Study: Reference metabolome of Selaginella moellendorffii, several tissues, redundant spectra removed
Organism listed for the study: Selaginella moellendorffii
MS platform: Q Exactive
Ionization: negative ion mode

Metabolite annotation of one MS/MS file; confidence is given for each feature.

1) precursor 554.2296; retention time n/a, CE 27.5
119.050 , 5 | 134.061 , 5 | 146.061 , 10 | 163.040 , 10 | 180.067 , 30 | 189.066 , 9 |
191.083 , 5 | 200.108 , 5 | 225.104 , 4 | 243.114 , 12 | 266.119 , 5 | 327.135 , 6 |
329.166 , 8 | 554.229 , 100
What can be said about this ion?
Ion C32H32N3O6-, likely [M-H]- of C32H33N3O6; structure open.
Annotated peaks: 119.050 = C8H7O-; 134.061 = C8H8NO-; 146.061 = C9H8NO-; 163.040 = C9H7O3-; 180.067 = C9H10NO3-; 191.083 = C10H11N2O2-; 200.108 = C13H14NO-; 225.104 = C14H13N2O-; 243.114 = C14H15N2O2-; 266.119 = C17H16NO2-; 327.135 = C18H19N2O4-; 329.166 = C22H21N2O-; 554.229 = precursor

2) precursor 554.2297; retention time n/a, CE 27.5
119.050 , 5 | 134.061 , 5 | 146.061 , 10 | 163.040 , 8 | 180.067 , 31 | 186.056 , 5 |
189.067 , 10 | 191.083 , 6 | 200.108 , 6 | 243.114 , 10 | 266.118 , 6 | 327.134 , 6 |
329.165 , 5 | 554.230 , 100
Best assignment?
Ion C32H32N3O6-, likely [M-H]- of C32H33N3O6; structure open.
Annotated peaks: 119.050 = C8H7O-; 134.061 = C8H8NO-; 146.061 = C9H8NO-; 163.040 = C9H7O3-; 180.067 = C9H10NO3-; 186.056 = C11H8NO2-; 189.067 = C10H9N2O2-; 191.083 = C10H11N2O2-; 200.108 = C13H14NO-; 243.114 = C14H15N2O2-; 266.118 = C17H16NO2-; 329.165 = C19H23NO4-•; 554.230 = precursor

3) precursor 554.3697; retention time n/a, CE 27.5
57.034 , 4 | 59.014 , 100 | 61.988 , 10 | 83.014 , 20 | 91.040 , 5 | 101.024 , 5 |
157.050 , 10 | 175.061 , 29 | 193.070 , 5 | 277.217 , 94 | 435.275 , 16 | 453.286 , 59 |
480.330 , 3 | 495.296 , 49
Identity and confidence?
Level 4: C30H52NO8-.
Annotated peaks: 57.034 = C3H5O-; 59.014 = C2H3O2-; 83.014 = C4H3O2-; 91.040 = C3H7O3-; 101.024 = C4H5O3-; 157.050 = C7H9O4-; 175.061 = C7H11O5-; 277.217 = C18H29O2-; 435.275 = C25H39O6-; 453.286 = C25H41O7-; 495.296 = C27H43O8- (C3H9N lost)

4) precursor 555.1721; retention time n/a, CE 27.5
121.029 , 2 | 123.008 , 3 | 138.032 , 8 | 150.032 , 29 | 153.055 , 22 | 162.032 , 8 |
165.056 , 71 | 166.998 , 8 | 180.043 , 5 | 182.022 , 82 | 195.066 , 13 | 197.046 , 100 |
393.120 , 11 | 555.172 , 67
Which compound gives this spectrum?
Ion C25H31O14-, likely [M-H]- of C25H32O14; structure open.
Annotated peaks: 150.032 = C8H6O3-•; 153.055 = C8H9O3-; 165.056 = C9H9O3-; 182.022 = C8H6O5-•; 195.066 = C10H11O4-; 197.046 = C9H9O5-; 393.120 = C19H21O9-; 555.172 = precursor

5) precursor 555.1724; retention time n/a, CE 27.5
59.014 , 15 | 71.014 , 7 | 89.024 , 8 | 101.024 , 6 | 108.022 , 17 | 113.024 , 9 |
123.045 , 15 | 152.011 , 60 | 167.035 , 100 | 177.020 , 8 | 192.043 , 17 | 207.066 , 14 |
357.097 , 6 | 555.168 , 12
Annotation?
Ion C25H31O14-, likely [M-H]- of C25H32O14; structure open.
Annotated peaks: 59.014 = C2H3O2-; 71.014 = C3H3O2-; 89.024 = C3H5O3-; 101.024 = C4H5O3-; 108.022 = C6H4O2-•; 113.024 = C5H5O3-; 123.045 = C7H7O2-; 152.011 = C7H4O4-•; 167.035 = C8H7O4-; 177.020 = C9H5O4-; 192.043 = C10H8O4-•; 207.066 = C11H11O4-; 555.168 = precursor

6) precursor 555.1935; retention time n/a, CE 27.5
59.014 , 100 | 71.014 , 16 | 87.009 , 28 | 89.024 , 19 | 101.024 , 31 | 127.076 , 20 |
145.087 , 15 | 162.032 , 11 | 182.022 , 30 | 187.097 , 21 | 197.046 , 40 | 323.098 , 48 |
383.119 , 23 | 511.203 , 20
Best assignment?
Ion formula probably C22H35O16-.
Annotated peaks: 59.014 = C2H3O2-; 71.014 = C3H3O2-; 87.009 = C3H3O3-; 89.024 = C3H5O3-; 101.024 = C4H5O3-; 127.076 = C7H11O2-; 145.087 = C7H13O3-; 162.032 = C9H6O3-•; 182.022 = C8H6O5-•; 187.097 = C9H15O4-; 197.046 = C9H9O5-; 323.098 = C12H19O10-; 383.119 = C14H23O12-; 511.203 = C21H35O14- (CO2 lost)

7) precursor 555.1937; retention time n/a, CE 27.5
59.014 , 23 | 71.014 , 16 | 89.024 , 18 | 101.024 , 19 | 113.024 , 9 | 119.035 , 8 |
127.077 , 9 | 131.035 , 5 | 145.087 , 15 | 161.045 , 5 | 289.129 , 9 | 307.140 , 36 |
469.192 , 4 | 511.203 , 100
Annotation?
Ion formula probably C22H35O16-.
Annotated peaks: 59.014 = C2H3O2-; 71.014 = C3H3O2-; 89.024 = C3H5O3-; 101.024 = C4H5O3-; 113.024 = C5H5O3-; 119.035 = C4H7O4-; 127.077 = C7H11O2-; 131.035 = C5H7O4-; 145.087 = C7H13O3-; 161.045 = C6H9O5-; 307.140 = C13H23O8-; 469.192 = C19H33O13- (C3H2O3 lost); 511.203 = C21H35O14- (CO2 lost)

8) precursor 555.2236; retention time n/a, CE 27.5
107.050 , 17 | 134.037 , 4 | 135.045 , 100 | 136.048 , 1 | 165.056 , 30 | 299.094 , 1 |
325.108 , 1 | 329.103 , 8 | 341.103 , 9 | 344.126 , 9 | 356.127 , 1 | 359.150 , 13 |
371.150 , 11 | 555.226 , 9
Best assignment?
Ion C30H35O10-, likely [M-H]- of C30H36O10; structure open. Likely class: 2-arylbenzofuran flavonoids.
Candidates for C30H36O10 [M-H]-, with the chance of each: COc1cc(C2Oc3c(OC)cc(CCCO)cc3C2CO)cc(OC)c1OC(CO)C(O)c1ccc(O)cc1 (in silico): 0.24; none of these: 0.76
Annotated peaks: 107.050 = C7H7O-; 135.045 = C8H7O2-; 165.056 = C9H9O3-; 329.103 = C18H17O6-; 341.103 = C19H17O6-; 359.150 = C20H23O6-; 371.150 = C21H23O6-; 555.226 = precursor
